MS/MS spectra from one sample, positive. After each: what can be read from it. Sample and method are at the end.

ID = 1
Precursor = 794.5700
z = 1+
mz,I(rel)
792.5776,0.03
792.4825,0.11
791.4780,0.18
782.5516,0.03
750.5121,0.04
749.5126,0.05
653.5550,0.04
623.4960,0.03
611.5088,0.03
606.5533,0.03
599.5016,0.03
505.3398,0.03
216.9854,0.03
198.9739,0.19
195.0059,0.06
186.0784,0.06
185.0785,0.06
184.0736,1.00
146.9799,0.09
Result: C45H81NO8P+; most likely C45H80NO8P as [M+H]+. No structure assigned. Confidence 1.00. Elutes at 539 s.
Peaks: m/z 749.5126 C43H74O8P+ loss of C2H7N; m/z 195.0059 C5H8O6P+; m/z 184.0736 C5H15NO4P+

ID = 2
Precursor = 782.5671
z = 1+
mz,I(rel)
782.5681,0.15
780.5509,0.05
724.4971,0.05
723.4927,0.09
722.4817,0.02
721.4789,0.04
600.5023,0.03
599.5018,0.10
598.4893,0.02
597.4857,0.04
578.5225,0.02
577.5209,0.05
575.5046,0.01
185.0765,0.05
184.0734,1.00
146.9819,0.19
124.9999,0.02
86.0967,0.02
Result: Composition C42H82NNaO8P+; not identified further. Confidence 0.97. Elutes at 535 s.
Peaks: m/z 782.5681 C42H82NNaO8P+ (precursor); m/z 723.4927 C39H73NaO8P+ loss of C3H9N; m/z 577.5209 C37H69O4+; m/z 146.9819 C2H5NaO4P+

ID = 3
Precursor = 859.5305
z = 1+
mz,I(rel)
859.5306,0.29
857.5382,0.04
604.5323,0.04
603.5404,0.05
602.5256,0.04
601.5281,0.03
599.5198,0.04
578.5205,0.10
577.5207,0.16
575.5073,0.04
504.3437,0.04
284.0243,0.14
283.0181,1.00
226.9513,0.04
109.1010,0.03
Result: C43H81NaO13P+; most likely C43H81O13P as [M+Na]+. No structure assigned. Class: Glycerophospholipids. Confidence 0.95. Elutes at 478 s.
Peaks: m/z 859.5306 C43H81NaO13P+ (precursor); m/z 577.5207 C37H69O4+; m/z 283.0181 C6H13NaO9P+

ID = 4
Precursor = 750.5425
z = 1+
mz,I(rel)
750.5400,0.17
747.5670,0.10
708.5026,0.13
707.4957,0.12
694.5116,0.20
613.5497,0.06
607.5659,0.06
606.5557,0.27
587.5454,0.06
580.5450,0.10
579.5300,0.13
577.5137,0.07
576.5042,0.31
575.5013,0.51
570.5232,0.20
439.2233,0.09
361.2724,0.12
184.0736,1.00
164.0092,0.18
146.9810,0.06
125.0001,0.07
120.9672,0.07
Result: Composition C41H78NNaO7P+; not identified further. Another ion of the same compound would help confirm this. Confidence 0.95. Elutes at 597 s.
Peaks: m/z 750.5400 C41H78NNaO7P+ (precursor); m/z 439.2233 C21H37NaO6P+; m/z 164.0092 C2H8NNaO4P+; m/z 146.9810 C2H5NaO4P+

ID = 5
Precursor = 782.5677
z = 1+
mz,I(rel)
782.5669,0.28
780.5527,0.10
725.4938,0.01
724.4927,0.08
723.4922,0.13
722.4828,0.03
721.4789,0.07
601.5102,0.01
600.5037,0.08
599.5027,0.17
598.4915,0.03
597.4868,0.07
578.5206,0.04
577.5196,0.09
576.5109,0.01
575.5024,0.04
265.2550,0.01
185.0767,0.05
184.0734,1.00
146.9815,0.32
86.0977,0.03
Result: Composition C42H82NNaO8P+; not identified further. Confidence 0.97. Elutes at 509 s.
Peaks: m/z 782.5669 C42H82NNaO8P+ (precursor); m/z 723.4922 C39H73NaO8P+ loss of C3H9N; m/z 577.5196 C37H69O4+; m/z 146.9815 C2H5NaO4P+

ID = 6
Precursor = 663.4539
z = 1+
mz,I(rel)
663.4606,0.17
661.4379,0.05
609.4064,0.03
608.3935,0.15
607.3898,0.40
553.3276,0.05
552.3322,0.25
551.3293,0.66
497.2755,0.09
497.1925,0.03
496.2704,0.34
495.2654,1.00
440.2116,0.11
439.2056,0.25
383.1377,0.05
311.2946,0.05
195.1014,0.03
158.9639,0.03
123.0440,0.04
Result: Level 2: Tris(2,4-di-tert-butylphenyl)phosphate | C42H63O4P | [M+H]+ | c1cc(C(C)(C)C)cc(C(C)(C)C)c1OP(=O)(Oc1ccc(C(C)(C)C)cc1C(C)(C)C)Oc1ccc(C(C)(C)C)cc1C(C)(C)C. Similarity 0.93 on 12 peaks. Elutes at 721 s.
Peaks: m/z 663.4606 C42H64O4P+ (precursor); m/z 607.3898 C38H56O4P+ loss of C4H8; m/z 551.3293 C34H48O4P+; m/z 495.2654 C30H40O4P+

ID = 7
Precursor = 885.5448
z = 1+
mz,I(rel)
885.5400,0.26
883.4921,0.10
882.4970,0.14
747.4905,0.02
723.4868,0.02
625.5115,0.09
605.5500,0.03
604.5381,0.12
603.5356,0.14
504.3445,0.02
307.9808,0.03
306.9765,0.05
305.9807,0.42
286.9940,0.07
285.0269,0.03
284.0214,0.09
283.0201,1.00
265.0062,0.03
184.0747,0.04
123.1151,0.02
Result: C45H83NaO13P+; most likely C45H83O13P as [M+Na]+. No structure assigned. Confidence 0.96. Elutes at 591 s.
Peaks: m/z 885.5400 C45H83NaO13P+ (precursor); m/z 603.5356 C39H71O4+; m/z 283.0201 C6H13NaO9P+

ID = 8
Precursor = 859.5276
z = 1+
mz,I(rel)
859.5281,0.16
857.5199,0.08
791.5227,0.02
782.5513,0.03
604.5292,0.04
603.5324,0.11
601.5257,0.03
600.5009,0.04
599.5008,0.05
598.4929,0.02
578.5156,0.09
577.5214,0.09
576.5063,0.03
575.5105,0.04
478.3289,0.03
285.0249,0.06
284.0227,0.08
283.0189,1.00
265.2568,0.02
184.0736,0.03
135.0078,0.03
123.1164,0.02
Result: C43H81NaO13P+; most likely C43H81O13P as [M+Na]+. No structure assigned. Confidence 0.96. Elutes at 511 s.
Peaks: m/z 859.5281 C43H81NaO13P+ (precursor); m/z 599.5008 C37H68NaO4+; m/z 577.5214 C37H69O4+; m/z 283.0189 C6H13NaO9P+

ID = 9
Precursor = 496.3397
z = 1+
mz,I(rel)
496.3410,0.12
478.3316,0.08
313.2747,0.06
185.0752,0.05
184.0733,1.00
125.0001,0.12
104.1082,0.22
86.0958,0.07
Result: Fragments are those of a lysophosphatidylcholine. Mass fits LPC 16:0, C24H50NO7P, as [M+H]+. Branching and the place of the chain on the backbone are not determined. Elutes at 424 s.
Peaks: m/z 496.3410 C24H51NO7P+ (precursor); m/z 313.2747 C19H37O3+; m/z 184.0733 C5H15NO4P+; m/z 125.0001 C2H6O4P+; m/z 86.0958 C5H12N+

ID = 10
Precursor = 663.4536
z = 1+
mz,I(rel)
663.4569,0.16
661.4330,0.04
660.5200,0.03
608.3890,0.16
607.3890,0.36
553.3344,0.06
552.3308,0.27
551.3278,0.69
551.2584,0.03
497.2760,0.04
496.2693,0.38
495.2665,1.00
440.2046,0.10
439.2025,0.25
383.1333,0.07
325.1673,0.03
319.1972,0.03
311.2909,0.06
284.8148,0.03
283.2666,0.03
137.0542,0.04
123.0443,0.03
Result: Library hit: Tris(2,4-di-tert-butylphenyl)phosphate; C42H63O4P; [M+H]+; CC(C)(C)c1ccc(OP(=O)(Oc2ccc(C(C)(C)C)cc2C(C)(C)C)Oc2ccc(C(C)(C)C)cc2C(C)(C)C)c(C(C)(C)C)c1. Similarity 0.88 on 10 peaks. Elutes at 638 s.
Peaks: m/z 663.4569 C42H64O4P+ (precursor); m/z 607.3890 C38H56O4P+ loss of C4H8; m/z 551.3278 C34H48O4P+; m/z 495.2665 C30H40O4P+; m/z 439.2025 C26H32O4P+

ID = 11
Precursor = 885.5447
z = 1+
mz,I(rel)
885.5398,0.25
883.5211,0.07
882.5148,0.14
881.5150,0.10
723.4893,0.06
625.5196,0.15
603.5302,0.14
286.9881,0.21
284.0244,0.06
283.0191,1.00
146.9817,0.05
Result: C45H83NaO13P+; most likely C45H83O13P as [M+Na]+. No structure assigned. Confidence 0.93. Elutes at 529 s.
Peaks: m/z 885.5398 C45H83NaO13P+ (precursor); m/z 603.5302 C37H72NaO4+; m/z 283.0191 C6H13NaO9P+; m/z 146.9817 C2H5NaO4P+

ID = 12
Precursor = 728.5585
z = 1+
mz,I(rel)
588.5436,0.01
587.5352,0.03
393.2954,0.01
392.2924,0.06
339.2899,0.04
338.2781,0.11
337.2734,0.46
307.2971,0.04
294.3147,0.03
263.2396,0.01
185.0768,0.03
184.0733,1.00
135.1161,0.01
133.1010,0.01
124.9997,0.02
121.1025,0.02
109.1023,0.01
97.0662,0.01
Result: Composition C41H79NO7P+; not identified further. Confidence 1.00. Elutes at 599 s.
Peaks: m/z 392.2924 C20H43NO4P+; m/z 339.2899 C21H39O3+; m/z 337.2734 C21H37O3+; m/z 184.0733 C5H15NO4P+

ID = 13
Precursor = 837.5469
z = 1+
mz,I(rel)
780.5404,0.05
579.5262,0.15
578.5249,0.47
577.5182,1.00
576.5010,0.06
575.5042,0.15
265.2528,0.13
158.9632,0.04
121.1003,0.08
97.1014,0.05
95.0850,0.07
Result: C43H82O13P+; most likely C43H81O13P as [M+H]+. No structure assigned. Confidence 0.98. Elutes at 466 s.
Peaks: m/z 577.5182 C37H69O4+; m/z 575.5042 C37H67O4+; m/z 265.2528 C18H33O+; m/z 121.1003 C9H13+; m/z 97.1014 C7H13+; m/z 95.0850 C7H11+

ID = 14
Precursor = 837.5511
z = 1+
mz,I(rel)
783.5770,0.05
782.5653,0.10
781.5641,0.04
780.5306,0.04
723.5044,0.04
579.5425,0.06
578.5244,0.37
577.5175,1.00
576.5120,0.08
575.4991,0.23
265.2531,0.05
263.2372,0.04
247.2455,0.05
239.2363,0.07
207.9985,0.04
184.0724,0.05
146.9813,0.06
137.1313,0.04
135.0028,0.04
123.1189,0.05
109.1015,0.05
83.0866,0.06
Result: C43H82O13P+; most likely C43H81O13P as [M+H]+. No structure assigned. Confidence 0.94. Elutes at 497 s.
Peaks: m/z 723.5044 C41H71O10+; m/z 577.5175 C37H69O4+; m/z 265.2531 C18H33O+; m/z 239.2363 C16H31O+; m/z 109.1015 C8H13+

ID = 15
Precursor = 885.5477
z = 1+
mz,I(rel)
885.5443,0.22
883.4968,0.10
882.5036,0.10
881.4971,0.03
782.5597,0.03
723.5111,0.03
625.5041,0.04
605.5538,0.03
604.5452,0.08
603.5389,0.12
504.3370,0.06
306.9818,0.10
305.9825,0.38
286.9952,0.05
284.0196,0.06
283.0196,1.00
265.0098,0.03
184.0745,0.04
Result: C45H83NaO13P+; most likely C45H83O13P as [M+Na]+. No structure assigned. Confidence 0.96. Elutes at 560 s.
Peaks: m/z 885.5443 C45H83NaO13P+ (precursor); m/z 306.9818 C7H9NaO10P+; m/z 283.0196 C6H13NaO9P+

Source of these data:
Acquired on: maXis
Sample metadata: a blank or control run
Extract: ethanol
Method: C18 RP-UPLC, Bruker maXis Impact QTOF
Material: food
Dataset: ONR - Human Diet - QTOF
